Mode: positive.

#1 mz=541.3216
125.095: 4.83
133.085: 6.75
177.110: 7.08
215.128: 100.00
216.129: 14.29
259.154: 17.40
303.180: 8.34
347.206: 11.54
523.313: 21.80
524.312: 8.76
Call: C25H49O12+; most likely C25H48O12 as [M+H]+. No structure assigned. Confidence 0.94. tR 230 s.
Possible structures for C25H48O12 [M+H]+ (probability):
O=C(O)CCCCCCCC(=O)OCCOCCOCCOCCOCCOCCOCCOCCO (in silico) 19%
other 81%

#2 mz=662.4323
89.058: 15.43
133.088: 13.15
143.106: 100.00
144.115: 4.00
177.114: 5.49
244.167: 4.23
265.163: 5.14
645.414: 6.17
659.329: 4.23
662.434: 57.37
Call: Ion formula C30H64NO14+; adduct and structure open. Confidence 0.90. tR 264 s.

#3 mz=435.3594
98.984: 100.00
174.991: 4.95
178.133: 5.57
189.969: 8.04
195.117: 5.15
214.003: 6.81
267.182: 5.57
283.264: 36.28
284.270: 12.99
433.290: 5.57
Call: C24H52O4P+; most likely C24H51O4P as [M+H]+. No structure assigned. Class: Organic phosphoric acids and derivatives. Confidence 0.93. tR 452 s.
Possible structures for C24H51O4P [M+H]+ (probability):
Tris(2-ethylhexyl)phosphate, CCCCC(CC)COP(=O)(OCC(CC)CCCC)OCC(CC)CCCC 26%
trioctyl phosphate, CCCCCCCCOP(=O)(OCCCCCCCC)OCCCCCCCC 18%
didodecyl hydrogen phosphate, CCCCCCCCCCCCOP(=O)(O)OCCCCCCCCCCCC 13%
dodecyl dihexyl phosphate, CCCCCCCCCCCCOP(=O)(OCCCCCC)OCCCCCC 9%
trioctan-4-yl phosphate, CCCCC(CCC)OP(=O)(OC(CCC)CCCC)OC(CCC)CCCC 5%
other 29%

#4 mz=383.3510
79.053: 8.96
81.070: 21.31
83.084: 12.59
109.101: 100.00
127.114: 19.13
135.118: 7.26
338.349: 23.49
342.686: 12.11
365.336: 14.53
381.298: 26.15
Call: Main product ions: 109.101 C8H13+, 81.070 C6H9+. Ion formula C24H47O3+; adduct and structure open. Confidence 0.95. tR 467 s.

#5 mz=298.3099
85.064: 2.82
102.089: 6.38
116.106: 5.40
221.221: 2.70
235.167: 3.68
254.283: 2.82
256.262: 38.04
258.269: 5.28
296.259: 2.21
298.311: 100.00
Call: C19H40NO+; most likely C19H39NO as [M+H]+. No structure assigned. Confidence 0.96. tR 475 s.

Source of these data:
Species: Homo sapiens
Acquired on: maXis impact HD
Method: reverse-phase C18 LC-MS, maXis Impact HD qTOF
Extract: 90% ethanol-water
Material: stool (fecal swab)
Data set: American Gut Phase 1 - Metabolomics
